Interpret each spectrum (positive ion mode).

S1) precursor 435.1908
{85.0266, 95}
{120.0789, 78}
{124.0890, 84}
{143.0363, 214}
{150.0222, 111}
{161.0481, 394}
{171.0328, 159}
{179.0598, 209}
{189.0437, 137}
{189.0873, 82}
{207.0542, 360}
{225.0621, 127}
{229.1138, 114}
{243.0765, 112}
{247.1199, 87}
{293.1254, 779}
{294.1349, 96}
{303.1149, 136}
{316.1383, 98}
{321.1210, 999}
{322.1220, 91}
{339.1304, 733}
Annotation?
No annotation. RT 103 s.

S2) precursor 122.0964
{95.0482, 31}
{104.0430, 52}
{105.0700, 999} = C8H9+
{122.0965, 265} = precursor
Identity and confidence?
Composition C8H12N+; not identified further. Confidence 1.00. RT 101 s.

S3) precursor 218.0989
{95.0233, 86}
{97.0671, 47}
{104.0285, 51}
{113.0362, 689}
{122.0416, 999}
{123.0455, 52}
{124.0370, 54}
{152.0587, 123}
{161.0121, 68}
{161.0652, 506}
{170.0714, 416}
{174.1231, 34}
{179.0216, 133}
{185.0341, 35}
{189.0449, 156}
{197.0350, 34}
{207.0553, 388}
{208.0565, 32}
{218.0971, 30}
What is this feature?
Not annotated. RT 102 s.

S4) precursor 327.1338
{84.9571, 101}
{86.0952, 215} = C5H12N+
{91.0546, 60} = C7H7+
{107.0484, 540} = C7H7O+
{114.0444, 167}
{127.0463, 64}
{133.0647, 81} = C9H9O+
{136.0758, 999} = C8H10NO+
{137.0771, 87}
{163.0889, 75}
{185.1663, 121}
{193.1007, 79} = C15H13+
{199.1063, 73}
{213.1642, 101}
{221.0904, 421} = C11H13N2O3+
{247.7814, 75}
{254.1111, 72}
{272.1900, 67}
{298.1959, 72}
{299.1417, 97}
{301.0351, 70}
{327.1335, 469} = precursor
What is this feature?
Likely formula C18H18N2O4 ([M+H]+, ion C18H19N2O4+). Likely class: Carboxylic acids and derivatives. Confidence 0.91. RT 111 s.
Possible structures for C18H18N2O4 [M+H]+ (probability): O=C1NC(Cc2ccc(O)cc2)C(=O)NC1Cc1ccc(O)cc1, p=49%; none of these, p=51%

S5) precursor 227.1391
{80.0510, 13}
{86.0599, 98} = C4H8NO+
{86.0969, 101} = C5H12N+
{87.0607, 13}
{87.0987, 11}
{114.0546, 35} = C5H8NO2+
{114.0903, 32} = C6H12NO+
{120.0812, 21} = C8H10N+
{125.0708, 14} = C6H9N2O+
{129.1042, 15}
{136.1135, 14}
{143.0773, 20}
{153.1389, 13} = C9H17N2+
{166.0937, 11}
{170.0689, 15} = C7H10N2O3+•
{181.0978, 35} = C9H13N2O2+
{181.1335, 14} = C10H17N2O+
{199.1431, 31} = C10H19N2O2+
{200.1459, 12}
{210.1176, 9}
{212.0414, 16}
{227.1387, 999} = precursor
Best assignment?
Likely formula C11H18N2O3 ([M+H]+, ion C11H19N2O3+). Likely class: Carboxylic acids and derivatives. Confidence 0.96. RT 107 s.
Possible structures for C11H18N2O3 [M+H]+ (probability): cyclo(L-Leu-L-4-Hyp), CC(C)CC1NC(=O)C2CC(O)CN2C1=O, p=16%; CCC(C)C1NC(=O)C2CC(O)CN2C1=O, p=13%; CC(C)CC1NC(=O)C2C(O)CCN2C1=O, p=10%; CCC(C)C1NC(=O)C2C(O)CCN2C1=O, p=9%; CCC(C)C1NC(=O)C2CCC(O)N2C1=O, p=5%; none of these, p=47%

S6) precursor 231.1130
{130.0645, 107} = C9H8N+ indolylmethyl (quinolinium)
{143.0724, 59}
{144.0812, 53} = C10H10N+
{146.0603, 41} = C9H8NO+
{154.0650, 39} = C11H8N+
{157.0890, 37}
{158.0963, 999} = C11H12N+
{159.0995, 104}
{168.0798, 75} = C12H10N+
{188.0703, 291} = C11H10NO2+
{214.0869, 608} = C13H12NO2+
{215.0885, 46}
{231.1129, 585} = precursor
What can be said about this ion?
Tetrahydroharman-3-carboxylic acid, C13H14N2O2, [M+H]+, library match (level 2). SMILES CC1NC(C(=O)O)Cc2c1[nH]c1ccccc21. (Harmala alkaloids). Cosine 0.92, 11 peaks. RT 100 s.

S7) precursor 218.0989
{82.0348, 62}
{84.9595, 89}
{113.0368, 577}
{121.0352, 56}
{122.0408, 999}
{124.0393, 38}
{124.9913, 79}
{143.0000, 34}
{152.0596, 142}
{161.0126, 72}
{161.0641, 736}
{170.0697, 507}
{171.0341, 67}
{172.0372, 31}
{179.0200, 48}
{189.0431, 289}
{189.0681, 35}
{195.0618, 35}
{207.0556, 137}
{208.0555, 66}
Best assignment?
No annotation. RT 103 s.

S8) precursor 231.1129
{130.0652, 97} = C9H8N+ indolylmethyl (quinolinium)
{143.0736, 133} = C10H9N+•
{144.0793, 68} = C10H10N+
{154.0657, 57} = C11H8N+
{156.0831, 45}
{157.0869, 55}
{158.0962, 999} = C11H12N+
{159.0977, 114}
{167.0733, 33}
{168.0792, 100} = C12H10N+
{185.1069, 36}
{188.0704, 162} = C11H10NO2+
{214.0872, 423} = C13H12NO2+
{231.1137, 365} = precursor
Identity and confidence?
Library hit: Tetrahydroharman-3-carboxylic acid; C13H14N2O2; [M+H]+; CC1NC(C(=O)O)Cc2c1[nH]c1ccccc21. Compound class: Alkaloids and derivatives > Harmala alkaloids. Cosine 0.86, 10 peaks. RT 99 s.

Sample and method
Organism listed for the study: Homo sapiens
MS platform: maXis
Sample: strain: Peptostreptococcus sp. CC14N; setting: anaerobic; material: culture supernatant; method: C18 reverse phase, positive ESI, maXis Impact HD; medium: reinforced clostridial medium; extract: SPE, 100% methanol elution
Dataset: HMP cultures full set
Keywords: bacteria, cultures, gut
